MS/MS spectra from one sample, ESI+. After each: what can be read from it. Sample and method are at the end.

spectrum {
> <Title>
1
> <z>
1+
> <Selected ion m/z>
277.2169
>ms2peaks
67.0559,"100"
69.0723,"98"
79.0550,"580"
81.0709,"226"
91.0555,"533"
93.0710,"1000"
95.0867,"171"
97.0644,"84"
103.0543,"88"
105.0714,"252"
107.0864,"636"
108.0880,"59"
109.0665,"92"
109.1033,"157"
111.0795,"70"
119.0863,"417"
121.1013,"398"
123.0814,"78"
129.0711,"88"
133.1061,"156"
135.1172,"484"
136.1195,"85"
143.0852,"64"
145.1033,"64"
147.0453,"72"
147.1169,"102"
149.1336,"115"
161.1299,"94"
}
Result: Ion formula C18H29O2+; adduct and structure open. Confidence 1.00. Eluted at 6.1 min.
Assigned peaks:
79.0550 = C6H7+
81.0709 = C6H9+
91.0555 = C7H7+
93.0710 = C7H9+
95.0867 = C7H11+
97.0644 = C6H9O+
103.0543 = C8H7+
107.0864 = C8H11+
119.0863 = C9H11+
121.1013 = C9H13+
123.0814 = C8H11O+
129.0711 = C10H9+
135.1172 = C10H15+
143.0852 = C11H11+
147.1169 = C11H15+
149.1336 = C11H17+

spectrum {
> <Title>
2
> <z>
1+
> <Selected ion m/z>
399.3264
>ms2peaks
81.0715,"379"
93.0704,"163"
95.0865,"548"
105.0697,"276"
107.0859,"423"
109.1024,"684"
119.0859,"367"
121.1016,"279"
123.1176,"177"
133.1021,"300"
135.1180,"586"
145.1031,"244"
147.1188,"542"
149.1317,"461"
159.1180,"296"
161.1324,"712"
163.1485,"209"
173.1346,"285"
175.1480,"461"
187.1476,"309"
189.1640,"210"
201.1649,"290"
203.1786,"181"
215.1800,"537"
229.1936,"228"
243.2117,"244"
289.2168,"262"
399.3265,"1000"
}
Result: Ion formula C27H43O2+; adduct and structure open. Likely class: Steroids and steroid derivatives. Confidence 1.00. Eluted at 6.9 min.
Assigned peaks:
93.0704 = C7H9+
95.0865 = C7H11+
105.0697 = C8H9+
107.0859 = C8H11+
109.1024 = C8H13+
119.0859 = C9H11+
121.1016 = C9H13+
123.1176 = C9H15+
133.1021 = C10H13+
135.1180 = C10H15+
159.1180 = C12H15+
161.1324 = C12H17+
163.1485 = C12H19+
175.1480 = C13H19+
189.1640 = C14H21+
201.1649 = C15H21+
215.1800 = C16H23+
243.2117 = C18H27+
289.2168 = C19H29O2+
399.3265 = C27H43O2+ (precursor)

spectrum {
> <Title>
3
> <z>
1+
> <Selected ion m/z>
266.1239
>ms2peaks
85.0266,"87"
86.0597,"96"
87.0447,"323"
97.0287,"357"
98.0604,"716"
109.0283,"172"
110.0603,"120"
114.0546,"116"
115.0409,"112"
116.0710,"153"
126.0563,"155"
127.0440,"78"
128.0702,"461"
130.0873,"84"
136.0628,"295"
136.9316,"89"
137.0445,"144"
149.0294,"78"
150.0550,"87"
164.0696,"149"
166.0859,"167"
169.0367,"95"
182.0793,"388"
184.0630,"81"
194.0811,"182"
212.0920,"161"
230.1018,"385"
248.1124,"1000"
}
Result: Likely formula C10H19NO7 ([M+H]+, ion C10H20NO7+). Likely class: Carboxylic acids and derivatives. Confidence 0.94. Eluted at 0.3 min.
Assigned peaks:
86.0597 = C4H8NO+
87.0447 = C4H7O2+
97.0287 = C5H5O2+
98.0604 = C5H8NO+
109.0283 = C6H5O2+
110.0603 = C6H8NO+
114.0546 = C5H8NO2+
116.0710 = C5H10NO2+
126.0563 = C6H8NO2+
128.0702 = C6H10NO2+
130.0873 = C6H12NO2+
137.0445 = C4H9O5+
150.0550 = C8H8NO2+
194.0811 = C10H12NO3+ loss of H8O4
212.0920 = C10H14NO4+ loss of 3 H2O
248.1124 = C10H18NO6+ loss of H2O
Candidates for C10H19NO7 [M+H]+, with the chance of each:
30% 1-[(3-carboxypropyl)amino]-1-deoxy-fructofuranose, O=C(O)CCCNCC1(O)OC(CO)C(O)C1O
9% O=C(O)CCCNCC1(O)OCC(O)C(O)C1O
6% O=C(O)CCCNC1C(O)OC(CO)C(O)C1O
4% O=C(O)CCCNCC(=O)C(O)C(O)C(O)CO
3% O=C(O)CCCNCC1OC(O)(CO)C(O)C1O
48% other

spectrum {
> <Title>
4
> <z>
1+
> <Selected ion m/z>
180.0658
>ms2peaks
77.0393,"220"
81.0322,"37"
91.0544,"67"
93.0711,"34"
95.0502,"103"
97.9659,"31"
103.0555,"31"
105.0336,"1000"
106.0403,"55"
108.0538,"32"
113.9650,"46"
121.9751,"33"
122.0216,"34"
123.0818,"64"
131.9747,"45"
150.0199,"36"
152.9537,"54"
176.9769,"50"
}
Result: Ion formula C9H10NO3+; adduct and structure open. Likely class: Benzene and substituted derivatives. Confidence 1.00. Eluted at 1.7 min.
Assigned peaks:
77.0393 = C6H5+
91.0544 = C7H7+ loss of C2H3NO3
95.0502 = C6H7O+ loss of C3H3NO2
105.0336 = C7H5O+ loss of C2H5NO2

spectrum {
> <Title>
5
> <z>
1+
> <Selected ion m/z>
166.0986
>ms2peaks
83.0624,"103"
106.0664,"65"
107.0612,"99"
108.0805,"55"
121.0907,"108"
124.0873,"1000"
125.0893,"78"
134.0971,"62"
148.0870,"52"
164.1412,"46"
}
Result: Likely formula C8H11N3O ([M+H]+, ion C8H12N3O+). Confidence 0.98. Eluted at 12.2 min.
Assigned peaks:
106.0664 = C7H8N+ loss of CH4N2O
107.0612 = C6H7N2+ loss of C2H5NO
108.0805 = C7H10N+ loss of CH2N2O
124.0873 = C6H10N3+ loss of C2H2O
148.0870 = C8H10N3+ loss of H2O

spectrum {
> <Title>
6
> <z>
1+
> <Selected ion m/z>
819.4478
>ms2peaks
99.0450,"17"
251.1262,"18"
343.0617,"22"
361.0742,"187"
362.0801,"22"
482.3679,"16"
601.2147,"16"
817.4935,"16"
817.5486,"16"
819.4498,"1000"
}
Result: Ion formula C42H68NaO14+; adduct and structure open. Likely class: Prenol lipids. Confidence 0.94. Eluted at 5.4 min.
Assigned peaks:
99.0450 = C5H7O2+
251.1262 = C12H20NaO4+
343.0617 = C21H11O5+
819.4498 = C42H68NaO14+ (precursor)
Candidates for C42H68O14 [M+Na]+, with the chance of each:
18% Soyasaponin III, CC1(C)CC(O)C2(C)CCC3(C)C(=CCC4C5(C)CCC(OC6OC(C(=O)O)C(O)C(O)C6OC6OC(CO)C(O)C(O)C6O)C(C)(CO)C5CCC43C)C2C1
82% other

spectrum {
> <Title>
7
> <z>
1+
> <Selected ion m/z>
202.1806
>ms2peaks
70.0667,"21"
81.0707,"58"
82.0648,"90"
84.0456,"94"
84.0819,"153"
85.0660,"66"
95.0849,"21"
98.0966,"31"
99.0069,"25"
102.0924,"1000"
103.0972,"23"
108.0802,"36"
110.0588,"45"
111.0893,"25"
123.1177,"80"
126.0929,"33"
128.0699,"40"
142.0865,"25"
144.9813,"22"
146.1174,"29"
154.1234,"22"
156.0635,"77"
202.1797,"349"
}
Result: [M+H]+ of C11H23NO2. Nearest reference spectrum 4-Hydroxy-1-(2-hydroxyethyl)-2,2,6,6-tetramethylpiperidine, CC1(C)CC(O)CC(C)(C)N1CCO; the fit is partial, so an isomer is as likely. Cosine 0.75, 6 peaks. Eluted at 0.3 min.
Assigned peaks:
81.0707 = C6H9+
84.0819 = C5H10N+
85.0660 = C5H9O+
102.0924 = C5H12NO+
123.1177 = C9H15+ loss of C2H9NO2
146.1174 = C7H16NO2+ loss of C4H8
202.1797 = C11H24NO2+ (precursor)

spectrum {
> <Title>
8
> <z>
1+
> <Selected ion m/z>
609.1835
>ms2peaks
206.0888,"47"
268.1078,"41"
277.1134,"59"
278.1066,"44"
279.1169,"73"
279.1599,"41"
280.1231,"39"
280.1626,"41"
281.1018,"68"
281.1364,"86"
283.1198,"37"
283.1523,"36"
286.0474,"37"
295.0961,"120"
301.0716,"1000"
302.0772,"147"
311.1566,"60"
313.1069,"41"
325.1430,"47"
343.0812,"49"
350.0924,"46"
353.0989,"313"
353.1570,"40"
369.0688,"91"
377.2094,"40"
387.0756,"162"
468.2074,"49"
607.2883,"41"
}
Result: Ion formula C28H33O15+; adduct and structure open. Likely class: Flavonoids. Confidence 0.98. Eluted at 3.7 min.
Assigned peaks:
279.1169 = C22H15+
279.1599 = C16H23O4+
281.1018 = C14H17O6+
295.0961 = C18H15O4+
301.0716 = C16H13O6+
313.1069 = C18H17O5+
325.1430 = C20H21O4+
343.0812 = C18H15O7+
369.0688 = C12H17O13+

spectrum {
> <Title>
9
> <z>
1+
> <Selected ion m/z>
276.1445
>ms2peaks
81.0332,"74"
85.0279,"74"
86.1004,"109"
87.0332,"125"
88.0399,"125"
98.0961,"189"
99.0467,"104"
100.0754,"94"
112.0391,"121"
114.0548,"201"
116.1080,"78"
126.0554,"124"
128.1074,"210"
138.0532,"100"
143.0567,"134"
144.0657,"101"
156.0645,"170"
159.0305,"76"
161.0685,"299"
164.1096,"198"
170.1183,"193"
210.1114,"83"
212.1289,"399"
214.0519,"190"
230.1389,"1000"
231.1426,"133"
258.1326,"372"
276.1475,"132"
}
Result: Ion formula C12H22NO6+; adduct and structure open. Likely class: Carboxylic acids and derivatives. Confidence 1.00. Eluted at 0.4 min.
Assigned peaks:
81.0332 = C5H5O+
85.0279 = C4H5O2+
88.0399 = C3H6NO2+
98.0961 = C6H12N+
100.0754 = C5H10NO+
112.0391 = C5H6NO2+
114.0548 = C5H8NO2+
116.1080 = C6H14NO+
126.0554 = C6H8NO2+
128.1074 = C7H14NO+
144.0657 = C6H10NO3+
159.0305 = C6H7O5+
170.1183 = C9H16NO2+
212.1289 = C11H18NO3+ loss of CH2O2 + H2O
230.1389 = C11H20NO4+ loss of CH2O2
276.1475 = C12H22NO6+ (precursor)
Candidates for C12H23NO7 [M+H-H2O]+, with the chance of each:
17% CC(C)CC(NCC(=O)C(O)C(O)C(O)CO)C(=O)O
16% CC(C)CC(NC(C=O)C(O)C(O)C(O)CO)C(=O)O
67% other

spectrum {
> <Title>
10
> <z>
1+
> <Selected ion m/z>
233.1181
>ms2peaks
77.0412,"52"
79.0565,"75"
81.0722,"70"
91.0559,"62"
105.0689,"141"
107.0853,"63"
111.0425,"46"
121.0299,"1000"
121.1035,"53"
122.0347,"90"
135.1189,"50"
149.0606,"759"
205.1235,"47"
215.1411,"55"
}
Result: Ion formula C14H17O3+; adduct and structure open. This ion alone may not settle the call. Confidence 0.94. Eluted at 4.8 min.
Assigned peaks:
107.0853 = C8H11+
121.0299 = C7H5O2+
149.0606 = C9H9O2+ loss of C5H8O
205.1235 = C13H17O2+ loss of CO

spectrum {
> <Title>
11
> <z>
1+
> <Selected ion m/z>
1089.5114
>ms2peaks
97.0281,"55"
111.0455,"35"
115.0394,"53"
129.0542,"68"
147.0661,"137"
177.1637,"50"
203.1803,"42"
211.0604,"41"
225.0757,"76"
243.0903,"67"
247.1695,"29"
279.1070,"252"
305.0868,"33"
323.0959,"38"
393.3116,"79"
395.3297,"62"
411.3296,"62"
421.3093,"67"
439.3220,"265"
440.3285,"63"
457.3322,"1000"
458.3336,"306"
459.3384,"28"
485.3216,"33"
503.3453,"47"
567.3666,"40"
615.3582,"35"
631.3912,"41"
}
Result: C52H80O24, seen as [M+H]+. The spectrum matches 3-GluA-28-Xyl(1-4)Rha(1-2)Ara Medicagenic acid (NMR), CC1OC(OC2C(OC(=O)C34CCC(C)(C)CC3C3=CCC5C6(C)CC(O)C(OC7OC(C(=O)O)C(O)C(O)C7O)C(C)(C(=O)O)C6CCC5(C)C3(C)CC4)OCC(O)C2O)C(O)C(O)C1OC1OCC(O)C(O)C1O (MSI level 2). No standard was run, so an isomer is possible. Belongs to Lipids and lipid-like molecules / Prenol lipids. Eluted at 4.5 min.
Assigned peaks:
97.0281 = C5H5O2+
111.0455 = C6H7O2+
115.0394 = C5H7O3+
129.0542 = C6H9O3+
147.0661 = C6H11O4+
177.1637 = C13H21+
203.1803 = C15H23+
225.0757 = C11H13O5+
247.1695 = C16H23O2+
279.1070 = C11H19O8+
411.3296 = C28H43O2+
421.3093 = C29H41O2+
439.3220 = C29H43O3+
457.3322 = C29H45O4+

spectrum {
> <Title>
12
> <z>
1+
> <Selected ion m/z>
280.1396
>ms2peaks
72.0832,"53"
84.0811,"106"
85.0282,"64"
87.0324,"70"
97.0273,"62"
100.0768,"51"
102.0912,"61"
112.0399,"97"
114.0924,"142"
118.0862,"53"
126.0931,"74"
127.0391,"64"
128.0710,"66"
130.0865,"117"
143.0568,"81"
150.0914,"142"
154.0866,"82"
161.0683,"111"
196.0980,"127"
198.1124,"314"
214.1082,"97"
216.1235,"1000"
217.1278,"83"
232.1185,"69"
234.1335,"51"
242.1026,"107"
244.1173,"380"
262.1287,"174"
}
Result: Likely formula C11H21NO7 ([M+H]+, ion C11H22NO7+). Likely class: Carboxylic acids and derivatives. Confidence 0.98. Eluted at 0.3 min.
Assigned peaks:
84.0811 = C5H10N+
85.0282 = C4H5O2+
100.0768 = C5H10NO+
102.0912 = C5H12NO+
112.0399 = C5H6NO2+
114.0924 = C6H12NO+
118.0862 = C5H12NO2+
127.0391 = C6H7O3+
128.0710 = C6H10NO2+
130.0865 = C6H12NO2+
150.0914 = C9H12NO+
154.0866 = C8H12NO2+
196.0980 = C10H14NO3+ loss of CH8O4
198.1124 = C10H16NO3+ loss of CH6O4
214.1082 = C10H16NO4+ loss of CH6O3
216.1235 = C10H18NO4+ loss of CH2O2 + H2O
232.1185 = C10H18NO5+ loss of CH4O2
234.1335 = C10H20NO5+ loss of CH2O2
262.1287 = C11H20NO6+ loss of H2O
Candidates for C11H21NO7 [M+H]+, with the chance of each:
22% CC(C)C(NCC(=O)C(O)C(O)C(O)CO)C(=O)O
20% N-(1-Deoxy-1-fructosyl)valine, CC(C)C(NCC1(O)OC(CO)C(O)C1O)C(=O)O
19% N-(1-deoxy-fructopyranos-1-yl)-valine betaine, CC(C)C(NCC1(O)OCC(O)C(O)C1O)C(=O)O
8% CC(C)C(NC(C=O)C(O)C(O)C(O)CO)C(=O)O
31% other

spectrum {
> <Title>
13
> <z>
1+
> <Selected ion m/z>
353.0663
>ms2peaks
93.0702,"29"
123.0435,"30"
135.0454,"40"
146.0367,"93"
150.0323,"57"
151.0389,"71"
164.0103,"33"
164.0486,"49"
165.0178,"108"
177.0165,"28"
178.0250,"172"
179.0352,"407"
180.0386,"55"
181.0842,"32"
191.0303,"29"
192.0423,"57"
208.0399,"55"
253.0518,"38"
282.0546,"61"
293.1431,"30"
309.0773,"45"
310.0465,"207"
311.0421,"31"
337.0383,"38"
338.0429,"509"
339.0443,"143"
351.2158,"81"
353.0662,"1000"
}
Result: Daphnoretin, COc1cc2cc(Oc3ccc4ccc(=O)oc4c3)c(=O)oc2cc1O or a close isomer (C19H12O7, [M+H]+). Likely class: Coumarins and derivatives. Confidence 0.97. Eluted at 4.6 min.
Assigned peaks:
135.0454 = C8H7O2+
146.0367 = C9H6O2+•
150.0323 = C8H6O3+•
151.0389 = C8H7O3+
179.0352 = C9H7O4+
192.0423 = C10H8O4+•
253.0518 = C15H9O4+
282.0546 = C16H10O5+•
309.0773 = C18H13O5+ loss of CO2
338.0429 = C18H10O7+•
353.0662 = C19H13O7+ (precursor)
Candidates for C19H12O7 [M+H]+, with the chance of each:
24% Daphnoretin, COc1cc2cc(Oc3ccc4ccc(=O)oc4c3)c(=O)oc2cc1O
4% 6-hydroxy-7-methoxy-3-(2-oxochromen-7-yl)oxychromen-2-one, COc1cc2oc(=O)c(Oc3ccc4ccc(=O)oc4c3)cc2cc1O
72% other

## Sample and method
Acquired on: maXis
Preparation in this study: Fecal extracts from a standard methanol extraction; C18 reversed-phase UHPLC with positive-mode LC-MS/MS on a Bruker maXis Impact.
Study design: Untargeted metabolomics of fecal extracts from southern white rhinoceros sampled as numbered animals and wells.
Run type: pooled QC
Method: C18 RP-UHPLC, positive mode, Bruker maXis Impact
Title: SD Zoo - TheWilds - Maxis
Repository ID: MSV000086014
